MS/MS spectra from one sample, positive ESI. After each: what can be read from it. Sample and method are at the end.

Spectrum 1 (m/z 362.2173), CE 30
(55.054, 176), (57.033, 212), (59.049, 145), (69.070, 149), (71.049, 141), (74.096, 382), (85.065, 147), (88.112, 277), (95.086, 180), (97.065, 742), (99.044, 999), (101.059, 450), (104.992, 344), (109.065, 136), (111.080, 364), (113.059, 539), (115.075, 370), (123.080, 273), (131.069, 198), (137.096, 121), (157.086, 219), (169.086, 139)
Composition C17H32NO7+; not identified further. (p = 0.98). Observed at 29.1 min.
Annotated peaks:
55.054 = C4H7+
57.033 = C3H5O+
59.049 = C3H7O+
69.070 = C5H9+
71.049 = C4H7O+
85.065 = C5H9O+
95.086 = C7H11+
97.065 = C6H9O+
99.044 = C5H7O2+
101.059 = C5H9O2+
109.065 = C7H9O+
111.080 = C7H11O+
113.059 = C6H9O2+
115.075 = C6H11O2+
123.080 = C8H11O+
131.069 = C6H11O3+
137.096 = C9H13O+
157.086 = C8H13O3+
169.086 = C9H13O3+ (loss of C8H19NO4)

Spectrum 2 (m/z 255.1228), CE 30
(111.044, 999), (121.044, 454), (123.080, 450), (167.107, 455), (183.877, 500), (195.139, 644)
Composition C13H19O5+; not identified further. This ion alone may not settle the call. (p = 0.96). Observed at 28.9 min.
Annotated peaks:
111.044 = C6H7O2+ (loss of C7H12O3)
123.080 = C8H11O+ (loss of C5H8O4)
167.107 = C10H15O2+ (loss of C3H4O3)

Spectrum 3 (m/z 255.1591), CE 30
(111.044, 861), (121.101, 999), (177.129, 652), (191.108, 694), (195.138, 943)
Composition C14H23O4+; not identified further. (p = 0.91). Observed at 29.0 min.
Annotated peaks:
111.044 = C6H7O2+ (loss of C8H16O2)
121.101 = C9H13+ (loss of C5H10O4)
195.138 = C12H19O2+ (loss of C2H4O2)

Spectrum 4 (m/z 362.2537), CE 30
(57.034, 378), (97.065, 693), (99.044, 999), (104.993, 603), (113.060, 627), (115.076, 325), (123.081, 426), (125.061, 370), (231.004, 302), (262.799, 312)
Composition C18H36NO6+; not identified further. (p = 0.92). Observed at 29.0 min.
Annotated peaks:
57.034 = C3H5O+
97.065 = C6H9O+
99.044 = C5H7O2+
113.060 = C6H9O2+
115.076 = C6H11O2+
123.081 = C8H11O+

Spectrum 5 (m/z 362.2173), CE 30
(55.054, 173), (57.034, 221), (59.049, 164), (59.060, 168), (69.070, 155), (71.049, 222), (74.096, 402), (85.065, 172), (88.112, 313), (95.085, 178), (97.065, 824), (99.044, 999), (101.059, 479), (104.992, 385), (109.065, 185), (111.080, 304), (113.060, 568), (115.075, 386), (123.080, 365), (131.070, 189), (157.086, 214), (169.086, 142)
Composition C17H32NO7+; not identified further. (p = 0.98). Observed at 28.9 min.
Annotated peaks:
55.054 = C4H7+
57.034 = C3H5O+
59.049 = C3H7O+
69.070 = C5H9+
71.049 = C4H7O+
85.065 = C5H9O+
95.085 = C7H11+
97.065 = C6H9O+
99.044 = C5H7O2+
101.059 = C5H9O2+
109.065 = C7H9O+
111.080 = C7H11O+
113.060 = C6H9O2+
115.075 = C6H11O2+
123.080 = C8H11O+
131.070 = C6H11O3+
157.086 = C8H13O3+
169.086 = C9H13O3+ (loss of C8H19NO4)

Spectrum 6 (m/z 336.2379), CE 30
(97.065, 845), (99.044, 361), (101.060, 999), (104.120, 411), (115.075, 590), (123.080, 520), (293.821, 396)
Composition C16H34NO6+; not identified further. (p = 0.98). Observed at 29.0 min.
Annotated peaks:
97.065 = C6H9O+
99.044 = C5H7O2+
101.060 = C5H9O2+
115.075 = C6H11O2+
123.080 = C8H11O+

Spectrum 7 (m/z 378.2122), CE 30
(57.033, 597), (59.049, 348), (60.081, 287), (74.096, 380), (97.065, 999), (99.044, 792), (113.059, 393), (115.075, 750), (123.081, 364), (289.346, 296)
Composition C17H32NO8+; not identified further. (p = 0.98). Observed at 29.0 min.
Annotated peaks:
57.033 = C3H5O+
59.049 = C3H7O+
97.065 = C6H9O+
99.044 = C5H7O2+
113.059 = C6H9O2+
115.075 = C6H11O2+
123.081 = C8H11O+

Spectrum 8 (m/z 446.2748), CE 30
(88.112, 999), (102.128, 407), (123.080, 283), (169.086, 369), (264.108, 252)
Composition C22H40NO8+; not identified further. (p = 0.91). Observed at 28.9 min.
Annotated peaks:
88.112 = C5H14N+
102.128 = C6H16N+
123.080 = C8H11O+
169.086 = C9H13O3+

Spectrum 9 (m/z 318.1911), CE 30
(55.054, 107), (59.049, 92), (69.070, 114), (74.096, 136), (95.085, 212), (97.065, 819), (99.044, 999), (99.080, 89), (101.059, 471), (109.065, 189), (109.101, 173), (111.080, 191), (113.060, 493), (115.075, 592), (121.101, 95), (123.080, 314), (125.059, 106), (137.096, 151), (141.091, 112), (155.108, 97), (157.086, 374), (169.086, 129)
C15H28NO6+; most likely C15H24O6 as [M+NH4]+. No structure assigned. (p = 0.94). Observed at 29.1 min.
Annotated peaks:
55.054 = C4H7+
59.049 = C3H7O+
69.070 = C5H9+
95.085 = C7H11+
97.065 = C6H9O+
99.044 = C5H7O2+
99.080 = C6H11O+
101.059 = C5H9O2+
109.065 = C7H9O+
109.101 = C8H13+
111.080 = C7H11O+
113.060 = C6H9O2+
115.075 = C6H11O2+
121.101 = C9H13+ (loss of C6H15NO6)
123.080 = C8H11O+ (loss of C7H17NO5)
125.059 = C7H9O2+ (loss of C8H19NO4)
137.096 = C9H13O+ (loss of C6H15NO5)
141.091 = C8H13O2+ (loss of C7H15NO4)
157.086 = C8H13O3+ (loss of C7H15NO3)
169.086 = C9H13O3+ (loss of C6H15NO3)

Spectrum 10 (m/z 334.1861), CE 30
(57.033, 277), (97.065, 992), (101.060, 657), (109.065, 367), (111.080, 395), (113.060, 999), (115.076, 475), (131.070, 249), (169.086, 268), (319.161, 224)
Composition C15H28NO7+; not identified further. (p = 0.97). Observed at 29.0 min.
Annotated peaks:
57.033 = C3H5O+
97.065 = C6H9O+
101.060 = C5H9O2+
109.065 = C7H9O+
111.080 = C7H11O+
113.060 = C6H9O2+
115.076 = C6H11O2+
131.070 = C6H11O3+
169.086 = C9H13O3+ (loss of C6H15NO4)

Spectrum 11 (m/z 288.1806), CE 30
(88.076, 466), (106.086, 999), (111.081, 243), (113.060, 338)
Composition C14H26NO5+; not identified further. (p = 0.97). Observed at 29.1 min.
Annotated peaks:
88.076 = C4H10NO+
106.086 = C4H12NO2+ (loss of C10H14O3)
111.081 = C7H11O+ (loss of C7H15NO4)
113.060 = C6H9O2+ (loss of C8H17NO3)

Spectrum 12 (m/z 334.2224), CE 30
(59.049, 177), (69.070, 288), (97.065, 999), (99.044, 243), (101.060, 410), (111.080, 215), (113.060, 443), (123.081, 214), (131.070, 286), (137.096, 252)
Composition C16H32NO6+; not identified further. (p = 0.95). Observed at 29.0 min.
Annotated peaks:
59.049 = C3H7O+
69.070 = C5H9+
97.065 = C6H9O+
99.044 = C5H7O2+
101.060 = C5H9O2+
111.080 = C7H11O+
113.060 = C6H9O2+
131.070 = C6H11O3+
137.096 = C9H13O+ (loss of C7H19NO5)

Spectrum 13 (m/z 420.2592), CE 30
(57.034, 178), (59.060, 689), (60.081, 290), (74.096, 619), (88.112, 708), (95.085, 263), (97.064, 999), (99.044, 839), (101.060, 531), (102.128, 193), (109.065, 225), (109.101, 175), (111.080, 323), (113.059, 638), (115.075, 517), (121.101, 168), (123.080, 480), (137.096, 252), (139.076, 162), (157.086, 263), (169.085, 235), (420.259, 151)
Best ion formula, uncertain: C20H38NO8+. (p = 0.88). Observed at 29.1 min.
Annotated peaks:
57.034 = C3H5O+
95.085 = C7H11+
97.064 = C6H9O+
99.044 = C5H7O2+
101.060 = C5H9O2+
109.065 = C7H9O+
109.101 = C8H13+
111.080 = C7H11O+
113.059 = C6H9O2+
115.075 = C6H11O2+
121.101 = C9H13+
123.080 = C8H11O+
137.096 = C9H13O+
139.076 = C8H11O2+
157.086 = C8H13O3+
169.085 = C9H13O3+
420.259 = precursor

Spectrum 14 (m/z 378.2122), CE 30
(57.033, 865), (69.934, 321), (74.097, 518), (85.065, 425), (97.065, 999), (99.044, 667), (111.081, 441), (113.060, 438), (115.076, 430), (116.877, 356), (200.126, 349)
Composition C17H32NO8+; not identified further. (p = 0.98). Observed at 28.9 min.
Annotated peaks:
57.033 = C3H5O+
85.065 = C5H9O+
97.065 = C6H9O+
99.044 = C5H7O2+
111.081 = C7H11O+
113.060 = C6H9O2+
115.076 = C6H11O2+

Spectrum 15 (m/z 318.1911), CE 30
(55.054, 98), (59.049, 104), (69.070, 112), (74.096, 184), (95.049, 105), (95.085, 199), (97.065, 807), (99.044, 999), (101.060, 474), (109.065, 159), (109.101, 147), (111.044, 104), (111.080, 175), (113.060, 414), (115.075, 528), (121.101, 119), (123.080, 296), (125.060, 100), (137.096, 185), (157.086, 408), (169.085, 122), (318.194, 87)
Composition C15H28NO6+; not identified further. (p = 0.94). Observed at 29.0 min.
Annotated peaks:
55.054 = C4H7+
59.049 = C3H7O+
69.070 = C5H9+
95.049 = C6H7O+
95.085 = C7H11+
97.065 = C6H9O+
99.044 = C5H7O2+
101.060 = C5H9O2+
109.065 = C7H9O+
109.101 = C8H13+
111.044 = C6H7O2+
111.080 = C7H11O+
113.060 = C6H9O2+
115.075 = C6H11O2+
121.101 = C9H13+ (loss of C6H15NO6)
123.080 = C8H11O+ (loss of C7H17NO5)
125.060 = C7H9O2+ (loss of C8H19NO4)
137.096 = C9H13O+ (loss of C6H15NO5)
157.086 = C8H13O3+ (loss of C7H15NO3)
169.085 = C9H13O3+ (loss of C6H15NO3)
318.194 = precursor

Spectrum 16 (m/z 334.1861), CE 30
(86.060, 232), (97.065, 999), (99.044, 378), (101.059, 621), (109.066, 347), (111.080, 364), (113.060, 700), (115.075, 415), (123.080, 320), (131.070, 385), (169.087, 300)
Composition C15H28NO7+; not identified further. (p = 0.97). Observed at 28.9 min.
Annotated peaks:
97.065 = C6H9O+
99.044 = C5H7O2+
101.059 = C5H9O2+
111.080 = C7H11O+
113.060 = C6H9O2+
115.075 = C6H11O2+
123.080 = C8H11O+
131.070 = C6H11O3+

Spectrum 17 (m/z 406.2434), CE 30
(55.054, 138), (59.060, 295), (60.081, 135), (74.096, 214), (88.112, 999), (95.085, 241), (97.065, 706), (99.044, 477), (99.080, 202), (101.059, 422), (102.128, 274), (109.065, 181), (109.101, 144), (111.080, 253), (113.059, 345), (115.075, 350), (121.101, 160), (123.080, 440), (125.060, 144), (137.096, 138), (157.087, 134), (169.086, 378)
Best ion formula, uncertain: C19H36NO8+. (p = 0.76). Observed at 29.0 min.
Annotated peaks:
55.054 = C4H7+
95.085 = C7H11+
97.065 = C6H9O+
99.044 = C5H7O2+
99.080 = C6H11O+
101.059 = C5H9O2+
109.065 = C7H9O+
109.101 = C8H13+
111.080 = C7H11O+
113.059 = C6H9O2+
115.075 = C6H11O2+
121.101 = C9H13+
123.080 = C8H11O+
125.060 = C7H9O2+
137.096 = C9H13O+
157.087 = C8H13O3+
169.086 = C9H13O3+

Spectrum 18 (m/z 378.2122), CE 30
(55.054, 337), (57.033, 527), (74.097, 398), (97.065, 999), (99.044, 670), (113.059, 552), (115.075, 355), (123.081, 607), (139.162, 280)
Composition C17H32NO8+; not identified further. (p = 0.98). Observed at 29.1 min.
Annotated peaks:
55.054 = C4H7+
57.033 = C3H5O+
97.065 = C6H9O+
99.044 = C5H7O2+
113.059 = C6H9O2+
115.075 = C6H11O2+
123.081 = C8H11O+

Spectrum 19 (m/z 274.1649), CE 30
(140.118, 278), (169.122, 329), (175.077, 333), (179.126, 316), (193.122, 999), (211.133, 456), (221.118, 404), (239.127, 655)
C13H24NO5+; most likely C13H20O5 as [M+NH4]+. No structure assigned. (p = 0.93). Observed at 29.2 min.
Annotated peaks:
169.122 = C10H17O2+ (loss of C3H7NO3)
193.122 = C12H17O2+ (loss of CH7NO3)
211.133 = C12H19O3+ (loss of CH5NO2)
221.118 = C13H17O3+ (loss of 2 H2O + NH3)
239.127 = C13H19O4+ (loss of H2O + NH3)

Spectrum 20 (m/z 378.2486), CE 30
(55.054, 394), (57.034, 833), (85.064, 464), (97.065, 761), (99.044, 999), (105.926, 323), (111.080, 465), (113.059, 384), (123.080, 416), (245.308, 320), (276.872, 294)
Composition C18H36NO7+; not identified further. (p = 0.97). Observed at 29.1 min.
Annotated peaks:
55.054 = C4H7+
57.034 = C3H5O+
85.064 = C5H9O+
97.065 = C6H9O+
99.044 = C5H7O2+
111.080 = C7H11O+
113.059 = C6H9O2+
123.080 = C8H11O+

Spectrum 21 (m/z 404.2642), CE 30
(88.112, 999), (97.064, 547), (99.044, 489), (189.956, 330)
Composition C20H38NO7+; not identified further. (p = 0.90). Observed at 29.1 min.
Annotated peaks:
88.112 = C5H14N+
97.064 = C6H9O+
99.044 = C5H7O2+

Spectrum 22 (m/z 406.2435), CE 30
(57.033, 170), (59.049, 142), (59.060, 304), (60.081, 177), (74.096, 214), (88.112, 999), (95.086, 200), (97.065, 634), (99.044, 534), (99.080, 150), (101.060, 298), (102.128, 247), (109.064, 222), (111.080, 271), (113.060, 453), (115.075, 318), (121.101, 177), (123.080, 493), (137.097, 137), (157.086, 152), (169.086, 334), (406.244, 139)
Best ion formula, uncertain: C19H36NO8+. (p = 0.76). Observed at 29.1 min.
Annotated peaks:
57.033 = C3H5O+
59.049 = C3H7O+
95.086 = C7H11+
97.065 = C6H9O+
99.044 = C5H7O2+
99.080 = C6H11O+
101.060 = C5H9O2+
109.064 = C7H9O+
111.080 = C7H11O+
113.060 = C6H9O2+
115.075 = C6H11O2+
121.101 = C9H13+
123.080 = C8H11O+
137.097 = C9H13O+
157.086 = C8H13O3+
169.086 = C9H13O3+
406.244 = precursor

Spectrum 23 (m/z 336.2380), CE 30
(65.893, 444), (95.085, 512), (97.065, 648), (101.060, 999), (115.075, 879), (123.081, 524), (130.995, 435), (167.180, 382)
Composition C16H34NO6+; not identified further. (p = 0.97). Observed at 29.1 min.
Annotated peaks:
95.085 = C7H11+
97.065 = C6H9O+
101.060 = C5H9O2+
115.075 = C6H11O2+
123.081 = C8H11O+
167.180 = C12H23+ (loss of C4H11NO6)

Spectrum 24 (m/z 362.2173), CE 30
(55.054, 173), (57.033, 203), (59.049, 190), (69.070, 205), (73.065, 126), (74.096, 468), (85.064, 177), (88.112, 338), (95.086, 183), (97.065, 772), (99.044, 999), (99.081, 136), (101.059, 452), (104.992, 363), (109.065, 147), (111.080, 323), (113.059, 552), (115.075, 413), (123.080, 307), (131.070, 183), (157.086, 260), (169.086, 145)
Composition C17H32NO7+; not identified further. (p = 0.98). Observed at 29.0 min.
Annotated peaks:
55.054 = C4H7+
57.033 = C3H5O+
59.049 = C3H7O+
69.070 = C5H9+
73.065 = C4H9O+
85.064 = C5H9O+
95.086 = C7H11+
97.065 = C6H9O+
99.044 = C5H7O2+
99.081 = C6H11O+
101.059 = C5H9O2+
109.065 = C7H9O+
111.080 = C7H11O+
113.059 = C6H9O2+
115.075 = C6H11O2+
123.080 = C8H11O+
131.070 = C6H11O3+
157.086 = C8H13O3+
169.086 = C9H13O3+ (loss of C8H19NO4)

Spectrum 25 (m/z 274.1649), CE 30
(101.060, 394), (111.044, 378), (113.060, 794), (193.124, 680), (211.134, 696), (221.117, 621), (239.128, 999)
C13H24NO5+; most likely C13H20O5 as [M+NH4]+. No structure assigned. (p = 0.94). Observed at 29.0 min.
Candidates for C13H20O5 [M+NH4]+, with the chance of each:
CC1CC(C)(C2OC(=O)C(C)C(O)C2C)OC1=O: 19%
CC(=O)C1(C)CC2(O)CC(C)(C(C)=O)OC2(C)O1: 8%
other: 73%
Annotated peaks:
101.060 = C5H9O2+ (loss of C8H15NO3)
111.044 = C6H7O2+ (loss of C7H17NO3)
113.060 = C6H9O2+ (loss of C7H15NO3)
221.117 = C13H17O3+ (loss of 2 H2O + NH3)
239.128 = C13H19O4+ (loss of H2O + NH3)

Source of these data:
Organism: Caenorhabditis elegans
MS platform: Thermo Orbitrap ID-X Tribrid
Time: day 1 adult
Material: whole worms (day 1 adults)
Method: positive mode lipidomics, C18
Medium: NGM plates with OP50, 51 mM NaCl
Genotype: osm-8(dr170) mutant
Sample metadata: sample source: C.Elegans tissue
Project: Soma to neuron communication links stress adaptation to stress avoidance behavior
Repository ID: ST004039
